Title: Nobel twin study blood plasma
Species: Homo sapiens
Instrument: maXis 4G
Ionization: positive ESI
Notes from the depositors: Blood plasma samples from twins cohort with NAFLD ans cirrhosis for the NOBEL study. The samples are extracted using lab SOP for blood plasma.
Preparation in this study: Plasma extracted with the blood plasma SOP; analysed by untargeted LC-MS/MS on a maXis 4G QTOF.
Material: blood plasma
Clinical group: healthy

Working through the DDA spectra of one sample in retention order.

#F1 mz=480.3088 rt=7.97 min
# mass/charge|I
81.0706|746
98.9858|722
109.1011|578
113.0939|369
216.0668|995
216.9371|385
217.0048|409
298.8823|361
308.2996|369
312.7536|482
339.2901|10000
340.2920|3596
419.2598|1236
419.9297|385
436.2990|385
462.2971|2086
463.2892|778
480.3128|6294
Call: Lipid: LPE 18:1 (C23H46NO7P, [M+H]+).
Peak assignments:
81.0706: C6H9+
109.1011: C8H13+
339.2901: C21H39O3+
462.2971: C23H45NO6P+ (loss of H2O)
480.3128: precursor

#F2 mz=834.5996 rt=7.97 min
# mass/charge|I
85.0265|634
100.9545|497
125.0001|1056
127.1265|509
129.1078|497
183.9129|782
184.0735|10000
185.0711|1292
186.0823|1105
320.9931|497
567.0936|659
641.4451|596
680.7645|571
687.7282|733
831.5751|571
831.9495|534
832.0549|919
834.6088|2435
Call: Ion C48H85NO8P+, likely [M+H]+ of C48H84NO8P; structure open. Likely class: Glycerophospholipids. (p = 0.91).
Peak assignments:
125.0001: C2H6O4P+
184.0735: C5H15NO4P+
834.6088: precursor

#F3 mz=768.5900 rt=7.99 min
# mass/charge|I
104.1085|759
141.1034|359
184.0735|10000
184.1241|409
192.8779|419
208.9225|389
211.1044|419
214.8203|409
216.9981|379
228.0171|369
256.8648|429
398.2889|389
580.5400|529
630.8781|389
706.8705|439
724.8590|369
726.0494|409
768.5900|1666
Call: [M+H]+ of PC O-36:4, C44H82NO7P (rule-based lipid annotation).
Peak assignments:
184.0735: C5H15NO4P+
768.5900: precursor
